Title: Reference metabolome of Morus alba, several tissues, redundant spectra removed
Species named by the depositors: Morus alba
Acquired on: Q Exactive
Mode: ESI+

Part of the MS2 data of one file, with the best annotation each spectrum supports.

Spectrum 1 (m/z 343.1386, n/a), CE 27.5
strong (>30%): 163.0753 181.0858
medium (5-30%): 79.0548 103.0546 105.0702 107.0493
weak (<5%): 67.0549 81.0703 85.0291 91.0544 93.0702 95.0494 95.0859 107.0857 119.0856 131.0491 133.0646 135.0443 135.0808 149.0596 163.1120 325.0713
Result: Composition C16H23O8+; not identified further.
Peak assignments: 79.0548 C6H7+; 103.0546 C8H7+; 105.0702 C8H9+; 107.0493 C7H7O+; 163.0753 C10H11O2+; 181.0858 C10H13O3+

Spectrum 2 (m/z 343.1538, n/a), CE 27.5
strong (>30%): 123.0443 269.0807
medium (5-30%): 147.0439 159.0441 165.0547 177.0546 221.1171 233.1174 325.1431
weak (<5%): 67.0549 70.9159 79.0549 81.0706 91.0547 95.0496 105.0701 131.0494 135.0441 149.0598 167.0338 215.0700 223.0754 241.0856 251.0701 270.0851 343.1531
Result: Composition C20H23O5+; not identified further.
Peak assignments: 67.0549 C5H7+; 123.0443 C7H7O2+; 147.0439 C9H7O2+; 159.0441 C10H7O2+; 165.0547 C9H9O3+; 177.0546 C10H9O3+; 221.1171 C13H17O3+; 233.1174 C14H17O3+; 269.0807 C16H13O4+; 325.1431 C20H21O4+; 343.1531 precursor

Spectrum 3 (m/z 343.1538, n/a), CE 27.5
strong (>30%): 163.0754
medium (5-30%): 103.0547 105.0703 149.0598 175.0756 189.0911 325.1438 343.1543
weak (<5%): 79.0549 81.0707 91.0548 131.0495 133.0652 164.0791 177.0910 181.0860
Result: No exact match. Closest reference: 1-(2,6-dimethoxyphenyl)-3-(4-hydroxyphenyl)propan-1-one, COc1cccc(OC)c1C(=O)CCc1ccc(O)cc1 ([M+H]+ 287.1278), shifted by +56.0262 (+C3H4O). That gives C20H22O5 ([M+H]+). Treat the relationship as a lead only.
Peak assignments: 79.0549 C6H7+; 91.0548 C7H7+; 103.0547 C8H7+; 105.0703 C8H9+; 131.0495 C9H7O+; 133.0652 C9H9O+; 163.0754 C10H11O2+; 177.0910 C11H13O2+; 343.1543 precursor

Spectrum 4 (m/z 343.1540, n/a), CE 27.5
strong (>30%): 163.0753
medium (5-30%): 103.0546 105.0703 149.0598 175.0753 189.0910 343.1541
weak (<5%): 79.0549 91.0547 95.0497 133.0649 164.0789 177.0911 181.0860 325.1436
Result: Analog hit: 1-(2,6-dimethoxyphenyl)-3-(4-hydroxyphenyl)propan-1-one | COc1cccc(OC)c1C(=O)CCc1ccc(O)cc1 | [M+H]+ | delta +56.0262 | +C3H4O. Formula C20H22O5, [M+H]+. Treat the relationship as a lead only.
Peak assignments: 79.0549 C6H7+; 91.0547 C7H7+; 95.0497 C6H7O+; 103.0546 C8H7+; 105.0703 C8H9+; 133.0649 C9H9O+; 163.0753 C10H11O2+; 177.0911 C11H13O2+; 343.1541 precursor

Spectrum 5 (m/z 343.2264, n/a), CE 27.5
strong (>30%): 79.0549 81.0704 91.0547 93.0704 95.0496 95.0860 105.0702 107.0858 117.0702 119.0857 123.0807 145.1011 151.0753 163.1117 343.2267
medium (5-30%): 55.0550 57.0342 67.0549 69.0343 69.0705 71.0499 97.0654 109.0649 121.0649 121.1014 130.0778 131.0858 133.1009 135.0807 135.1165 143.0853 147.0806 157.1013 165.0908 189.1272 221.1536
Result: Composition C22H31O3+; not identified further.
Peak assignments: 55.0550 C4H7+; 57.0342 C3H5O+; 67.0549 C5H7+; 69.0343 C4H5O+; 69.0705 C5H9+; 71.0499 C4H7O+; 79.0549 C6H7+; 81.0704 C6H9+; 91.0547 C7H7+; 93.0704 C7H9+; 95.0496 C6H7O+; 95.0860 C7H11+; 97.0654 C6H9O+; 105.0702 C8H9+; 107.0858 C8H11+; 109.0649 C7H9O+; 117.0702 C9H9+; 119.0857 C9H11+; 121.0649 C8H9O+; 121.1014 C9H13+; 123.0807 C8H11O+; 130.0778 C10H10+•; 131.0858 C10H11+; 133.1009 C10H13+; 135.0807 C9H11O+; 135.1165 C10H15+; 143.0853 C11H11+; 145.1011 C11H13+; 147.0806 C10H11O+; 151.0753 C9H11O2+; 157.1013 C12H13+; 163.1117 C11H15O+; 165.0908 C10H13O2+; 189.1272 C13H17O+; 221.1536 C14H21O2+; 343.2267 precursor

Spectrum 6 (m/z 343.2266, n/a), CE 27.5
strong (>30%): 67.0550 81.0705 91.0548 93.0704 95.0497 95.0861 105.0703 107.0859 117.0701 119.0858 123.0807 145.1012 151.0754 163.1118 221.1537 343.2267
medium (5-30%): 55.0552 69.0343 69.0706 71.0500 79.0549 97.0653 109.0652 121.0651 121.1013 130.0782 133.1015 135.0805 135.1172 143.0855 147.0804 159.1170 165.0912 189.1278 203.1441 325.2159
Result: Composition C22H31O3+; not identified further.
Peak assignments: 55.0552 C4H7+; 67.0550 C5H7+; 69.0343 C4H5O+; 69.0706 C5H9+; 71.0500 C4H7O+; 79.0549 C6H7+; 81.0705 C6H9+; 91.0548 C7H7+; 93.0704 C7H9+; 95.0497 C6H7O+; 95.0861 C7H11+; 97.0653 C6H9O+; 105.0703 C8H9+; 107.0859 C8H11+; 109.0652 C7H9O+; 117.0701 C9H9+; 119.0858 C9H11+; 121.0651 C8H9O+; 121.1013 C9H13+; 123.0807 C8H11O+; 130.0782 C10H10+•; 133.1015 C10H13+; 135.0805 C9H11O+; 135.1172 C10H15+; 143.0855 C11H11+; 145.1012 C11H13+; 147.0804 C10H11O+; 151.0754 C9H11O2+; 159.1170 C12H15+; 163.1118 C11H15O+; 165.0912 C10H13O2+; 189.1278 C13H17O+; 203.1441 C14H19O+; 221.1537 C14H21O2+; 325.2159 C22H29O2+; 343.2267 precursor

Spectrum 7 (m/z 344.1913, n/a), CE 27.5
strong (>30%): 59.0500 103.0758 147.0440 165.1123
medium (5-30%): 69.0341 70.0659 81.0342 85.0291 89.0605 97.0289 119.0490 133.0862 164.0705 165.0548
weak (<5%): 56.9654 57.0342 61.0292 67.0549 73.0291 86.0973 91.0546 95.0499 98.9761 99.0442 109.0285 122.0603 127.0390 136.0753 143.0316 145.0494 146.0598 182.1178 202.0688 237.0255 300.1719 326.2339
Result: Composition C13H30NO9+; not identified further. Likely class: Organooxygen compounds.
Peak assignments: 59.0500 C3H7O+; 69.0341 C4H5O+; 81.0342 C5H5O+; 85.0291 C4H5O2+; 89.0605 C4H9O2+; 91.0546 C7H7+; 97.0289 C5H5O2+; 103.0758 C5H11O2+; 109.0285 C6H5O2+; 119.0490 C8H7O+; 127.0390 C6H7O3+; 133.0862 C6H13O3+; 147.0440 C9H7O2+; 164.0705 C9H10NO2+; 165.0548 C9H9O3+; 165.1123 C7H17O4+

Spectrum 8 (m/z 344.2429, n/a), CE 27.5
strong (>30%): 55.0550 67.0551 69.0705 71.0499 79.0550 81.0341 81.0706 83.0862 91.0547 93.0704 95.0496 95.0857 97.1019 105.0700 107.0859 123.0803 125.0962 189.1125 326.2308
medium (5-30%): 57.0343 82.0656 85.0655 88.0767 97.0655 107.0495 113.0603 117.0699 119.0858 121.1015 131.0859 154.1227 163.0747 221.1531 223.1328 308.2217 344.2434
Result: Composition C18H34NO5+; not identified further.
Peak assignments: 55.0550 C4H7+; 57.0343 C3H5O+; 67.0551 C5H7+; 69.0705 C5H9+; 71.0499 C4H7O+; 79.0550 C6H7+; 81.0341 C5H5O+; 81.0706 C6H9+; 83.0862 C6H11+; 85.0655 C5H9O+; 91.0547 C7H7+; 93.0704 C7H9+; 95.0496 C6H7O+; 95.0857 C7H11+; 97.0655 C6H9O+; 97.1019 C7H13+; 105.0700 C8H9+; 107.0495 C7H7O+; 107.0859 C8H11+; 113.0603 C6H9O2+; 117.0699 C9H9+; 119.0858 C9H11+; 121.1015 C9H13+; 123.0803 C8H11O+; 125.0962 C8H13O+; 131.0859 C10H11+; 154.1227 C9H16NO+; 163.0747 C10H11O2+; 189.1125 C9H17O4+; 308.2217 C18H30NO3+; 344.2434 precursor

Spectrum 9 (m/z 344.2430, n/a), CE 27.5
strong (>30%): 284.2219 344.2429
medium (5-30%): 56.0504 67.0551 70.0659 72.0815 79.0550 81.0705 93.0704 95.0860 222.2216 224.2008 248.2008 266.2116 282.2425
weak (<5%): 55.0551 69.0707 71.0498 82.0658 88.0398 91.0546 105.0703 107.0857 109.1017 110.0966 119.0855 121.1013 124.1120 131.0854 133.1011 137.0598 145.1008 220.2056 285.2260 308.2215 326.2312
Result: Likely formula C18H33NO5 ([M+H]+, ion C18H34NO5+).
Peak assignments: 55.0551 C4H7+; 56.0504 C3H6N+; 67.0551 C5H7+; 69.0707 C5H9+; 70.0659 C4H8N+; 71.0498 C4H7O+; 72.0815 C4H10N+; 79.0550 C6H7+; 81.0705 C6H9+; 88.0398 C3H6NO2+; 91.0546 C7H7+; 93.0704 C7H9+; 95.0860 C7H11+; 105.0703 C8H9+; 107.0857 C8H11+; 109.1017 C8H13+; 119.0855 C9H11+; 121.1013 C9H13+; 124.1120 C8H14N+; 133.1011 C10H13+; 145.1008 C11H13+; 220.2056 C15H26N+; 222.2216 C15H28N+; 224.2008 C14H26NO+; 248.2008 C16H26NO+; 266.2116 C16H28NO2+; 282.2425 C17H32NO2+; 284.2219 C16H30NO3+; 344.2429 precursor

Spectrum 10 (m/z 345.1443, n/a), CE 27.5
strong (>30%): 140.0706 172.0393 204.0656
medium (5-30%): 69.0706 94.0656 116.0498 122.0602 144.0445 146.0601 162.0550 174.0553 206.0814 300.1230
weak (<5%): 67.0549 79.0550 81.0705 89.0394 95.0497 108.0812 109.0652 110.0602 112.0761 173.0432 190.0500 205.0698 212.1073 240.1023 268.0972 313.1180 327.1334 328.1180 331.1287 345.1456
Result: Level 4: C18H20N2O5 | [M+H]+.
Peak assignments: 67.0549 C5H7+; 69.0706 C5H9+; 94.0656 C6H8N+; 116.0498 C8H6N+; 122.0602 C7H8NO+; 140.0706 C7H10NO2+; 144.0445 C9H6NO+; 146.0601 C9H8NO+; 162.0550 C9H8NO2+; 172.0393 C10H6NO2+; 174.0553 C10H8NO2+; 190.0500 C10H8NO3+; 204.0656 C11H10NO3+; 206.0814 C11H12NO3+; 240.1023 C15H14NO2+; 300.1230 C17H18NO4+; 345.1456 precursor

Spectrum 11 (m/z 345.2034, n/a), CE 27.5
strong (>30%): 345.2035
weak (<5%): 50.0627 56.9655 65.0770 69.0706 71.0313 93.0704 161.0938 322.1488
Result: Unassigned.

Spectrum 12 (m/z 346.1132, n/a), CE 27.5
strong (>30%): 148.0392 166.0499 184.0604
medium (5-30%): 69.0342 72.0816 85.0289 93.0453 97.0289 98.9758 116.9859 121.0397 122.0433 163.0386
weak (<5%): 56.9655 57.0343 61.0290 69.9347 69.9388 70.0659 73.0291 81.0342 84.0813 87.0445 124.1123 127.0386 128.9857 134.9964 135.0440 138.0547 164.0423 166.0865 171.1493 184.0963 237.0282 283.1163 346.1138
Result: Likely formula C14H19NO9 ([M+H]+, ion C14H20NO9+).
Peak assignments: 69.0342 C4H5O+; 72.0816 C4H10N+; 85.0289 C4H5O2+; 97.0289 C5H5O2+; 138.0547 C7H8NO2+; 148.0392 C8H6NO2+; 163.0386 C9H7O3+; 166.0499 C8H8NO3+; 184.0604 C8H10NO4+; 184.0963 C9H14NO3+; 346.1138 precursor

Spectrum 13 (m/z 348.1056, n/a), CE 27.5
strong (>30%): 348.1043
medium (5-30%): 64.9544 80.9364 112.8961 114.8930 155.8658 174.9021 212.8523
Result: Not annotated.

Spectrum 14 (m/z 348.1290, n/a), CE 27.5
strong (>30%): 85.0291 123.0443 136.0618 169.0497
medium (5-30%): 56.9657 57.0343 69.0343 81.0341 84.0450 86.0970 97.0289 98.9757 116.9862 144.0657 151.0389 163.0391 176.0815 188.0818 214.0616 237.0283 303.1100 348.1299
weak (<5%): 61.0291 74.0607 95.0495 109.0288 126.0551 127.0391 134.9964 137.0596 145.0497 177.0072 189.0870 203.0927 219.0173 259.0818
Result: Likely formula C14H18O9 ([M+NH4]+, ion C14H22NO9+). Likely class: Organooxygen compounds.
Candidates for C14H18O9 [M+NH4]+, with the chance of each: O=C(O)Cc1ccc(O)cc1OC1OC(CO)C(O)C(O)C1O: 44%; Phenylacetic acid + 2O, O-Hex, O=C(O)Cc1cc(O)ccc1OC1OC(CO)C(O)C(O)C1O: 17%; O=C(O)Cc1ccc(O)c(OC2OC(CO)C(O)C(O)C2O)c1: 5%; none of these: 34%
Peak assignments: 57.0343 C3H5O+; 61.0291 C2H5O2+; 69.0343 C4H5O+; 81.0341 C5H5O+; 85.0291 C4H5O2+; 97.0289 C5H5O2+; 123.0443 C7H7O2+; 127.0391 C6H7O3+; 137.0596 C8H9O2+; 145.0497 C6H9O4+; 151.0389 C8H7O3+; 163.0391 C9H7O3+; 169.0497 C8H9O4+; 348.1299 precursor

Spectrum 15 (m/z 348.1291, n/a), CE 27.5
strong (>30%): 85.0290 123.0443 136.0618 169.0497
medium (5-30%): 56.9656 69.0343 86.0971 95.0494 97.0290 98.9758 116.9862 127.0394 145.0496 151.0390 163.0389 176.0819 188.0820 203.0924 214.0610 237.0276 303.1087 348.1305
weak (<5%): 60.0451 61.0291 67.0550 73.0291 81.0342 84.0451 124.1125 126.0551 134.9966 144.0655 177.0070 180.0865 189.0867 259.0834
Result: Likely formula C14H18O9 ([M+NH4]+, ion C14H22NO9+). Likely class: Organooxygen compounds.
Candidates for C14H18O9 [M+NH4]+, with the chance of each: O=C(O)Cc1ccc(O)cc1OC1OC(CO)C(O)C(O)C1O: 44%; Phenylacetic acid + 2O, O-Hex, O=C(O)Cc1cc(O)ccc1OC1OC(CO)C(O)C(O)C1O: 17%; O=C(O)Cc1ccc(O)c(OC2OC(CO)C(O)C(O)C2O)c1: 5%; none of these: 34%
Peak assignments: 61.0291 C2H5O2+; 69.0343 C4H5O+; 81.0342 C5H5O+; 85.0290 C4H5O2+; 95.0494 C6H7O+; 97.0290 C5H5O2+; 123.0443 C7H7O2+; 127.0394 C6H7O3+; 145.0496 C6H9O4+; 151.0390 C8H7O3+; 163.0389 C9H7O3+; 169.0497 C8H9O4+; 203.0924 C9H15O5+; 303.1087 C13H19O8+; 348.1305 precursor

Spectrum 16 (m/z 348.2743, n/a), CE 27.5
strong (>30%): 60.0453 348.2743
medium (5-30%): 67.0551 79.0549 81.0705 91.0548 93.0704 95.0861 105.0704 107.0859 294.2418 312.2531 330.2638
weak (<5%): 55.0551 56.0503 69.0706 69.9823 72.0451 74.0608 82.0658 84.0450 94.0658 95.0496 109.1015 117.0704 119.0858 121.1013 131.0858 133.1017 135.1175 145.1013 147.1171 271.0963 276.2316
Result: Likely formula C18H37NO5 ([M+H]+, ion C18H38NO5+).
Peak assignments: 60.0453 C2H6NO+; 67.0551 C5H7+; 69.0706 C5H9+; 79.0549 C6H7+; 81.0705 C6H9+; 91.0548 C7H7+; 93.0704 C7H9+; 95.0861 C7H11+; 105.0704 C8H9+; 107.0859 C8H11+; 109.1015 C8H13+; 121.1013 C9H13+; 312.2531 C18H34NO3+; 330.2638 C18H36NO4+; 348.2743 precursor

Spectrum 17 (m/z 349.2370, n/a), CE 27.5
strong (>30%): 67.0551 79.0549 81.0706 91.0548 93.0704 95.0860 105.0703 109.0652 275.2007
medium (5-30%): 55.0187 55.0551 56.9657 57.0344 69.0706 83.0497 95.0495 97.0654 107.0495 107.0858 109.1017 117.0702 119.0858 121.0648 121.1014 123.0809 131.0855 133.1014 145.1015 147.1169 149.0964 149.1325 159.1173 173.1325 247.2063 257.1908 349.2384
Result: Composition C21H33O4+; not identified further.
Candidates for C21H34O5 [M+H-H2O]+, with the chance of each: CCC=CCC1C(=O)C=CC1CCCCCCCC(=O)OCC(O)CO: 38%; none of these: 62%
Peak assignments: 55.0187 C3H3O+; 55.0551 C4H7+; 57.0344 C3H5O+; 67.0551 C5H7+; 69.0706 C5H9+; 79.0549 C6H7+; 81.0706 C6H9+; 83.0497 C5H7O+; 91.0548 C7H7+; 93.0704 C7H9+; 95.0495 C6H7O+; 95.0860 C7H11+; 97.0654 C6H9O+; 105.0703 C8H9+; 107.0495 C7H7O+; 107.0858 C8H11+; 109.0652 C7H9O+; 109.1017 C8H13+; 117.0702 C9H9+; 119.0858 C9H11+; 121.0648 C8H9O+; 121.1014 C9H13+; 123.0809 C8H11O+; 131.0855 C10H11+; 133.1014 C10H13+; 145.1015 C11H13+; 147.1169 C11H15+; 149.0964 C10H13O+; 149.1325 C11H17+; 159.1173 C12H15+; 173.1325 C13H17+; 247.2063 C17H27O+; 257.1908 C18H25O+; 275.2007 C18H27O2+; 349.2384 precursor

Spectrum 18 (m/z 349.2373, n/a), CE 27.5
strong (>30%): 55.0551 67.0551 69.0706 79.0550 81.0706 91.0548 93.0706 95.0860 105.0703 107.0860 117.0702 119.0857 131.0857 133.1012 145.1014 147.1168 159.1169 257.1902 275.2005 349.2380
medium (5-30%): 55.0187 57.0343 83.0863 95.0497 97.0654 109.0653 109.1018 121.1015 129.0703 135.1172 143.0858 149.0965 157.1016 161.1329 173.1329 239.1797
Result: Composition C21H33O4+; not identified further.
Peak assignments: 55.0187 C3H3O+; 55.0551 C4H7+; 57.0343 C3H5O+; 67.0551 C5H7+; 69.0706 C5H9+; 79.0550 C6H7+; 81.0706 C6H9+; 83.0863 C6H11+; 91.0548 C7H7+; 93.0706 C7H9+; 95.0497 C6H7O+; 95.0860 C7H11+; 97.0654 C6H9O+; 105.0703 C8H9+; 107.0860 C8H11+; 109.0653 C7H9O+; 109.1018 C8H13+; 117.0702 C9H9+; 119.0857 C9H11+; 121.1015 C9H13+; 129.0703 C10H9+; 131.0857 C10H11+; 133.1012 C10H13+; 135.1172 C10H15+; 143.0858 C11H11+; 145.1014 C11H13+; 147.1168 C11H15+; 149.0965 C10H13O+; 157.1016 C12H13+; 159.1169 C12H15+; 161.1329 C12H17+; 173.1329 C13H17+; 239.1797 C18H23+; 257.1902 C18H25O+; 275.2005 C18H27O2+; 349.2380 precursor
